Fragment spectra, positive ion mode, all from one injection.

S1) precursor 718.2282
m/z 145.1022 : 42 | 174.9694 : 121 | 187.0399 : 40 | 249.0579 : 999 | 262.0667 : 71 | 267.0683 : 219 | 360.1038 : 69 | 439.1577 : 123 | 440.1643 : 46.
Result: No annotation. Retention time: 463 s.

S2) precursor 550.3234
m/z 57.0705 : 67 [C4H9+] | 69.0340 : 96 [C4H5O+] | 69.0703 : 155 [C5H9+] | 81.0702 : 107 [C6H9+] | 83.0858 : 146 [C6H11+] | 85.0287 : 506 [C4H5O2+] | 95.0857 : 130 [C7H11+] | 97.0287 : 135 [C5H5O2+] | 97.1014 : 194 [C7H13+] | 101.0236 : 999 [C4H5O3+] | 109.0287 : 184 [C6H5O2+] | 109.1014 : 79 [C8H13+] | 111.1171 : 115 [C8H15+] | 119.0342 : 251 [C4H7O4+] | 121.1014 : 96 [C9H13+] | 127.0392 : 496 [C6H7O3+] | 133.1015 : 115 [C10H13+] | 135.1171 : 97 [C10H15+] | 145.0499 : 286 [C6H9O4+] | 147.1171 : 99 [C11H15+] | 151.1484 : 69 [C11H19+] | 161.1328 : 98 [C12H17+] | 217.1957 : 512 [C16H25+] | 235.2062 : 700 [C16H27O+] | 245.0658 : 107 [C10H13O7+] | 253.2168 : 176 [C16H29O2+] | 263.0769 : 94 [C10H15O8+] | 271.2277 : 112 [C16H31O3+].
Result: Likely formula C26H44O11 ([M+NH4]+, ion C26H48NO11+). (p = 0.99). Retention time: 483 s.

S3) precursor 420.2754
m/z 67.0547 : 354 [C5H7+] | 79.0546 : 393 [C6H7+] | 81.0702 : 466 [C6H9+] | 91.0544 : 292 [C7H7+] | 93.0702 : 494 [C7H9+] | 95.0494 : 260 [C6H7O+] | 95.0858 : 273 [C7H11+] | 97.1015 : 585 [C7H13+] | 105.0701 : 301 [C8H9+] | 117.0702 : 735 [C9H9+] | 119.0858 : 275 [C9H11+] | 121.1015 : 273 [C9H13+] | 123.0443 : 331 [C7H7O2+] | 129.0702 : 585 [C10H9+] | 131.0859 : 999 [C10H11+] | 143.0859 : 322 [C11H11+] | 145.1016 : 294 [C11H13+] | 155.0859 : 394 [C12H11+] | 157.1016 : 482 [C12H13+] | 167.0859 : 495 [C13H11+] | 169.1016 : 516 [C13H13+] | 171.1172 : 278 [C13H15+] | 181.1016 : 300 [C14H13+] | 195.1174 : 212 [C15H15+] | 197.1330 : 267 [C15H17+] | 207.1173 : 416 [C16H15+] | 253.1230 : 219 | 349.2170 : 209 [C24H29O2+ loss of H9NO3].
Result: The ion is C24H38NO5+. (p = 1.00). Retention time: 467 s.

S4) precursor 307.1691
m/z 67.0549 : 85 [C5H7+] | 79.0547 : 72 [C6H7+] | 81.0706 : 73 [C6H9+] | 91.0547 : 91 [C7H7+] | 105.0705 : 133 [C8H9+] | 117.0706 : 90 [C9H9+] | 129.0701 : 161 [C10H9+] | 133.0660 : 95 [C9H9O+] | 141.0707 : 108 [C11H9+] | 143.0863 : 97 [C11H11+] | 153.0710 : 76 [C12H9+] | 155.0859 : 999 [C12H11+] | 156.0946 : 76 | 157.1018 : 304 [C12H13+] | 167.0860 : 218 [C13H11+] | 169.1018 : 205 [C13H13+] | 181.1016 : 224 [C14H13+] | 183.1181 : 104 [C14H15+] | 193.1028 : 100 | 195.1174 : 189 [C15H15+] | 196.1250 : 360 [C15H16+•] | 205.1025 : 74 [C16H13+] | 219.1172 : 73 [C17H15+ loss of C4H8O2] | 221.1332 : 105 [C17H17+ loss of C4H6O2] | 222.1416 : 93 | 247.1505 : 81 | 261.1655 : 141 [C20H21+ loss of CH2O2] | 307.1703 : 674 [precursor].
Result: The ion is C21H23O2+. (p = 1.00). Retention time: 468 s.

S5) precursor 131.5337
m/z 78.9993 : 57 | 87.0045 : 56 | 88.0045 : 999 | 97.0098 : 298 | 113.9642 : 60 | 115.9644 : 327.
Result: No confident match or formula. Retention time: 512 s.

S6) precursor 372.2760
m/z 60.0450 : 255 [C2H6NO+] | 67.0548 : 53 [C5H7+] | 74.0604 : 83 | 81.0703 : 72 [C6H9+] | 88.0396 : 130 [C3H6NO2+] | 95.0858 : 111 [C7H11+] | 102.0553 : 92 | 106.0502 : 999 [C3H8NO3+] | 109.1017 : 92 [C8H13+] | 120.0658 : 220 | 121.1017 : 40 [C9H13+] | 354.2645 : 257 [C20H36NO4+ loss of H2O].
Result: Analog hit: 3-hydroxyhexadecanoyl serine | CCCCCCCCCCCCCC(O)CC(=O)NC(CO)C(=O)O | [M+H]+ | delta +12.0000 | +C. Likely C20H37NO5, observed as [M+H]+. The link is tentative. Retention time: 488 s.

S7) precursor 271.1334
m/z 67.0547 : 178 [C5H7+] | 79.0545 : 141 [C6H7+] | 91.0545 : 165 [C7H7+] | 107.0493 : 118 [C7H7O+] | 117.0701 : 380 [C9H9+] | 119.0861 : 170 [C9H11+] | 129.0702 : 304 [C10H9+] | 131.0859 : 399 [C10H11+] | 141.0704 : 172 [C11H9+] | 143.0859 : 160 [C11H11+] | 145.0652 : 130 [C10H9O+] | 147.0805 : 119 [C10H11O+] | 155.0862 : 224 [C12H11+] | 157.1013 : 175 [C12H13+] | 159.0810 : 261 [C11H11O+] | 160.0884 : 181 [C11H12O+•] | 167.0859 : 281 [C13H11+] | 169.1013 : 304 [C13H13+] | 175.1117 : 132 [C12H15O+ loss of C5H4O2] | 179.0863 : 167 [C14H11+ loss of C3H8O3] | 181.1016 : 166 [C14H13+ loss of C3H6O3] | 183.1172 : 131 [C14H15+ loss of C3H4O3] | 197.1337 : 171 [C15H17+ loss of C2H2O3] | 207.1173 : 412 [C16H15+ loss of CH2O2 + H2O] | 225.1279 : 358 [C16H17O+ loss of CH2O2] | 235.1126 : 232 [C17H15O+ loss of 2 H2O] | 253.1231 : 622 [C17H17O2+ loss of H2O] | 271.1333 : 999 [precursor].
Result: The ion is C17H19O3+. (p = 1.00). Retention time: 467 s.

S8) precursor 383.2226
m/z 67.0547 : 293 [C5H7+] | 79.0546 : 999 [C6H7+] | 81.0702 : 525 [C6H9+] | 91.0545 : 447 [C7H7+] | 93.0701 : 638 [C7H9+] | 95.0858 : 250 [C7H11+] | 105.0702 : 603 [C8H9+] | 107.0494 : 864 [C7H7O+] | 107.0858 : 450 [C8H11+] | 117.0702 : 434 [C9H9+] | 119.0859 : 217 [C9H11+] | 121.1015 : 317 [C9H13+] | 129.0702 : 464 [C10H9+] | 131.0858 : 779 [C10H11+] | 133.0652 : 352 [C9H9O+] | 141.0701 : 203 [C11H9+] | 143.0858 : 307 [C11H11+] | 145.0652 : 416 [C10H9O+] | 145.1015 : 461 [C11H13+] | 149.0965 : 416 [C10H13O+] | 155.0858 : 406 [C12H11+] | 157.0653 : 201 | 157.1016 : 198 [C12H13+] | 169.1014 : 253 [C13H13+] | 173.0964 : 434 [C12H13O+] | 181.1015 : 196 | 183.0809 : 316 | 197.0964 : 206.
Result: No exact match. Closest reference: Bufarenogin, CC12CCC(O)CC1CCC1C2C(=O)C(O)C2(C)C(c3ccc(=O)oc3)CCC12O ([M+H]+ 417.2272), shifted by -34.0055 (-H2O2). Ion C24H31O4+, neutral C24H30O4. The link is tentative. Retention time: 491 s.

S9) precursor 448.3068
m/z 67.0547 : 400 [C5H7+] | 79.0546 : 431 [C6H7+] | 81.0703 : 486 [C6H9+] | 93.0701 : 516 [C7H9+] | 95.0858 : 368 [C7H11+] | 97.1015 : 400 [C7H13+] | 105.0703 : 328 [C8H9+] | 117.0702 : 658 [C9H9+] | 119.0859 : 304 [C9H11+] | 121.1015 : 339 [C9H13+] | 129.0702 : 595 [C10H9+] | 131.0859 : 999 [C10H11+] | 143.0860 : 436 [C11H11+] | 145.1015 : 370 [C11H13+] | 155.0859 : 409 [C12H11+] | 157.1016 : 508 [C12H13+] | 167.0860 : 424 [C13H11+] | 169.1017 : 560 [C13H13+] | 171.1173 : 312 [C13H15+] | 181.1016 : 393 [C14H13+] | 183.1172 : 301 [C14H15+] | 185.1328 : 356 [C14H17+] | 197.1330 : 345 [C15H17+] | 207.1174 : 423 [C16H15+] | 213.1644 : 323 [C16H21+] | 237.1644 : 289 [C18H21+] | 349.2170 : 465 [C24H29O2+ loss of C2H13NO3] | 367.2281 : 317 [C24H31O3+ loss of C2H11NO2].
Result: The ion is C26H42NO5+. (p = 0.99). Retention time: 466 s.

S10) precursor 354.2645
m/z 56.0501 : 66 [C3H6N+] | 60.0450 : 130 [C2H6NO+] | 74.0605 : 307 [C3H8NO+] | 81.0701 : 114 [C6H9+] | 88.0396 : 45 [C3H6NO2+] | 93.0703 : 43 [C7H9+] | 95.0857 : 145 [C7H11+] | 102.0552 : 373 [C4H8NO2+] | 106.0502 : 592 [C3H8NO3+] | 107.0857 : 42 [C8H11+] | 109.1015 : 103 [C8H13+] | 120.0658 : 999 [C4H10NO3+] | 135.1172 : 42 [C10H15+] | 336.2544 : 46 [C20H34NO3+ loss of H2O] | 354.2658 : 214 [precursor].
Result: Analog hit: FA 14:1 amide of threonine | [M+H]+ | delta +26.0157 | +C2H2. That gives C20H35NO4 ([M+H]+). Most simply C2H2 more (two carbons and a double bond), position undetermined. Retention time: 471 s.

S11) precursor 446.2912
m/z 67.0548 : 302 [C5H7+] | 79.0546 : 913 [C6H7+] | 81.0701 : 581 [C6H9+] | 91.0544 : 380 [C7H7+] | 93.0702 : 741 [C7H9+] | 95.0859 : 299 [C7H11+] | 105.0702 : 741 [C8H9+] | 107.0494 : 999 [C7H7O+] | 107.0858 : 551 [C8H11+] | 117.0700 : 506 [C9H9+] | 121.1013 : 368 [C9H13+] | 129.0702 : 504 [C10H9+] | 131.0858 : 802 [C10H11+] | 133.0654 : 503 [C9H9O+] | 143.0860 : 304 [C11H11+] | 145.0652 : 679 [C10H9O+] | 145.1016 : 415 [C11H13+] | 149.0965 : 616 [C10H13O+] | 155.0863 : 483 [C12H11+] | 169.1015 : 451 [C13H13+] | 171.1171 : 265 [C13H15+] | 173.0965 : 670 [C12H13O+] | 181.1015 : 276 [C14H13+] | 183.0810 : 476 [C13H11O+] | 197.0965 : 314 [C14H13O+] | 253.1592 : 287 [C18H21O+] | 347.2009 : 367 [C24H27O2+ loss of C2H13NO3] | 365.2120 : 511 [C24H29O3+ loss of C2H11NO2].
Result: Tentative composition C26H40NO5+. (p = 0.81). Retention time: 493 s.

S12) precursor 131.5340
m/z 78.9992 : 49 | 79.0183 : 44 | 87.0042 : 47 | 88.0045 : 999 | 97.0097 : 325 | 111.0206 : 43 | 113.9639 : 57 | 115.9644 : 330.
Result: Not annotated. Retention time: 494 s.

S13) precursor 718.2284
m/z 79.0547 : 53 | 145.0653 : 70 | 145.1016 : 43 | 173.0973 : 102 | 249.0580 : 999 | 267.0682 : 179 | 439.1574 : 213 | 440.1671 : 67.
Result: Unknown. Retention time: 457 s.

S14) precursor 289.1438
m/z 79.0546 : 362 [C6H7+] | 91.0545 : 367 [C7H7+] | 107.0495 : 436 [C7H7O+] | 117.0702 : 861 [C9H9+] | 119.0495 : 192 [C8H7O+] | 119.0859 : 319 [C9H11+] | 129.0702 : 692 [C10H9+] | 131.0859 : 999 [C10H11+] | 141.0703 : 323 [C11H9+] | 143.0860 : 199 [C11H11+] | 145.0652 : 531 [C10H9O+] | 147.0808 : 275 [C10H11O+] | 155.0860 : 381 [C12H11+] | 157.1017 : 467 [C12H13+] | 159.0810 : 262 [C11H11O+] | 167.0860 : 864 [C13H11+] | 168.0937 : 230 [C13H12+•] | 169.1017 : 700 [C13H13+] | 170.1093 : 288 [C13H14+•] | 179.0860 : 313 [C14H11+] | 181.1017 : 277 [C14H13+] | 197.1328 : 289 [C15H17+ loss of C2H4O4] | 207.0818 : 192 [C15H11O+ loss of C2H10O3] | 207.1173 : 839 [C16H15+ loss of CH6O4] | 225.1282 : 310 [C16H17O+ loss of CH2O2 + H2O] | 235.1124 : 356 [C17H15O+ loss of 3 H2O] | 253.1233 : 349 [C17H17O2+ loss of 2 H2O] | 271.1336 : 207 [C17H19O3+ loss of H2O].
Result: The ion is C17H21O4+. (p = 1.00). Retention time: 467 s.

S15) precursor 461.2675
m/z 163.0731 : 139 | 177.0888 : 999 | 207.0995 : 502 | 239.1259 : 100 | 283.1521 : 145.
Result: Unassigned. Retention time: 513 s.

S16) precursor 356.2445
m/z 60.0450 : 466 [C2H6NO+] | 67.0549 : 42 [C5H7+] | 71.0495 : 155 [C4H7O+] | 81.0705 : 65 [C6H9+] | 88.0396 : 178 [C3H6NO2+] | 91.0548 : 43 [C7H7+] | 95.0857 : 89 [C7H11+] | 97.0654 : 59 [C6H9O+] | 105.0701 : 40 [C8H9+] | 106.0502 : 999 [C3H8NO3+] | 107.0863 : 62 [C8H11+] | 119.0862 : 48 [C9H11+] | 121.1018 : 54 [C9H13+] | 131.0856 : 112 [C10H11+] | 133.1020 : 71 [C10H13+] | 135.1174 : 53 [C10H15+] | 145.1022 : 80 [C11H13+] | 147.1172 : 359 [C11H15+] | 149.1335 : 80 [C11H17+] | 161.1335 : 63 [C12H17+] | 173.1335 : 51 [C13H17+] | 215.1803 : 244 [C16H23+] | 233.1922 : 56 | 251.2008 : 251 [C16H27O2+] | 338.2333 : 313 [C19H32NO4+ loss of H2O] | 356.2437 : 197 [precursor].
Result: Likely formula C19H33NO5 ([M+H]+, ion C19H34NO5+). (p = 0.84). Retention time: 464 s.

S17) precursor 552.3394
m/z 57.0705 : 56 [C4H9+] | 69.0340 : 86 [C4H5O+] | 71.0860 : 47 [C5H11+] | 81.0340 : 51 [C5H5O+] | 85.0287 : 460 [C4H5O2+] | 97.0286 : 139 [C5H5O2+] | 101.0236 : 999 [C4H5O3+] | 109.0287 : 246 [C6H5O2+] | 119.0342 : 271 [C4H7O4+] | 127.0393 : 452 [C6H7O3+] | 135.1174 : 50 [C10H15+] | 145.0499 : 292 [C6H9O4+] | 149.1330 : 58 [C11H17+] | 163.1488 : 48 [C12H19+] | 219.2115 : 175 [C16H27+] | 237.2221 : 247 [C16H29O+] | 245.0665 : 148 [C10H13O7+] | 255.2326 : 600 [C16H31O2+] | 263.0771 : 141 [C10H15O8+].
Result: Likely formula C26H46O11 ([M+NH4]+, ion C26H50NO11+). (p = 0.99). Retention time: 494 s.

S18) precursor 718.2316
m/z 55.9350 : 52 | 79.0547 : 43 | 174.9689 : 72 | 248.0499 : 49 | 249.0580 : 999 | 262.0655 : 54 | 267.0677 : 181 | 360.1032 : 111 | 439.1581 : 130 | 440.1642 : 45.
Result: No annotation. Retention time: 463 s.

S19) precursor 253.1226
m/z 67.0547 : 49 [C5H7+] | 79.0545 : 47 [C6H7+] | 91.0545 : 56 [C7H7+] | 119.0496 : 47 [C8H7O+] | 129.0703 : 143 [C10H9+] | 131.0858 : 57 [C10H11+] | 141.0702 : 53 [C11H9+] | 142.0780 : 55 | 143.0859 : 42 [C11H11+] | 153.0706 : 72 [C12H9+] | 155.0859 : 109 [C12H11+ loss of C5H6O2] | 157.1017 : 38 [C12H13+ loss of C5H4O2] | 165.0699 : 54 [C13H9+ loss of C4H8O2] | 167.0861 : 407 [C13H11+ loss of C4H6O2] | 168.0938 : 158 [C13H12+•] | 169.1018 : 177 [C13H13+ loss of C4H4O2] | 170.1093 : 55 | 171.0808 : 40 [C12H11O+ loss of C5H6O] | 179.0862 : 114 [C14H11+ loss of C3H6O2] | 181.1012 : 58 [C14H13+ loss of C3H4O2] | 192.0950 : 69 | 193.1017 : 106 [C15H13+ loss of C2H4O2] | 207.1175 : 628 [C16H15+ loss of CH2O2] | 217.1022 : 85 [C17H13+ loss of 2 H2O] | 220.0885 : 38 | 225.1276 : 93 [C16H17O+ loss of CO] | 235.1126 : 334 [C17H15O+ loss of H2O] | 253.1230 : 999 [precursor].
Result: The ion is C17H17O2+. (p = 0.99) Co-elutes with S14, which gives this ion as a fragment: possibly formed in the source. Retention time: 467 s.

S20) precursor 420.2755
m/z 67.0547 : 398 [C5H7+] | 79.0546 : 556 [C6H7+] | 81.0702 : 358 [C6H9+] | 91.0545 : 567 [C7H7+] | 93.0701 : 470 [C7H9+] | 105.0701 : 891 [C8H9+] | 107.0858 : 361 [C8H11+] | 109.1015 : 295 [C8H13+] | 117.0701 : 999 [C9H9+] | 129.0702 : 920 [C10H9+] | 131.0858 : 350 [C10H11+] | 133.0651 : 229 [C9H9O+] | 133.1015 : 819 [C10H13+] | 143.0859 : 450 [C11H11+] | 145.1015 : 262 [C11H13+] | 147.1172 : 192 [C11H15+] | 151.1122 : 300 [C10H15O+] | 155.0859 : 622 [C12H11+] | 157.1015 : 194 [C12H13+] | 171.1172 : 479 [C13H15+] | 173.0965 : 293 [C12H13O+] | 181.1016 : 211 [C14H13+] | 183.0809 : 739 [C13H11O+] | 199.1121 : 285 [C14H15O+] | 201.0915 : 351 [C13H13O2+] | 256.1828 : 241 [C18H24O+•] | 349.2170 : 250 [C24H29O2+ loss of H9NO3] | 367.2278 : 261 [C24H31O3+ loss of 2 H2O + NH3].
Result: The ion is C24H38NO5+. (p = 1.00). Retention time: 511 s.

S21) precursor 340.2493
m/z 57.0706 : 46 [C4H9+] | 60.0450 : 274 [C2H6NO+] | 67.0548 : 96 [C5H7+] | 81.0702 : 120 [C6H9+] | 88.0397 : 131 [C3H6NO2+] | 93.0703 : 47 [C7H9+] | 95.0858 : 170 [C7H11+] | 106.0501 : 999 [C3H8NO3+] | 107.0856 : 60 [C8H11+] | 109.1014 : 67 [C8H13+] | 119.0859 : 58 [C9H11+] | 121.1013 : 56 [C9H13+] | 133.1016 : 55 [C10H13+] | 217.1959 : 127 [C16H25+] | 235.2067 : 59 [C16H27O+] | 340.2506 : 65 [precursor].
Result: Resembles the [M+H-H2O]+ spectrum of 3-hydroxyhexadecanoyl serine (CCCCCCCCCCCCCC(O)CC(=O)NC(CO)C(=O)O, m/z 342.2639); the precursor differs by -H2. Ion formula C19H34NO4+. The link is tentative. Retention time: 490 s.

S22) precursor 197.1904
m/z 55.0549 : 258 [C4H7+] | 57.0342 : 93 [C3H5O+] | 57.0705 : 92 [C4H9+] | 67.0548 : 210 [C5H7+] | 69.0704 : 207 [C5H9+] | 71.0496 : 391 [C4H7O+] | 81.0703 : 532 [C6H9+] | 83.0859 : 506 [C6H11+] | 85.0654 : 55 [C5H9O+] | 85.1017 : 42 [C6H13+] | 95.0858 : 999 [C7H11+] | 97.1014 : 359 [C7H13+] | 99.0811 : 48 [C6H11O+ loss of C7H14] | 109.1015 : 701 [C8H13+ loss of C5H12O] | 113.9641 : 136 | 115.1123 : 62 [C7H15O+ loss of C6H10] | 123.1172 : 379 [C9H15+ loss of C4H10O] | 137.1333 : 62 [C10H17+ loss of C3H8O] | 179.1800 : 209 [C13H23+ loss of H2O] | 197.1903 : 106 [precursor].
Result: The ion is C13H25O+. (p = 0.92). Retention time: 473 s.

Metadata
Source given for the study: AH 48
Mass spectrometer: Q Exactive
Project: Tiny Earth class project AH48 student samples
Tags: Tiny Earth, AH 48, student experiment
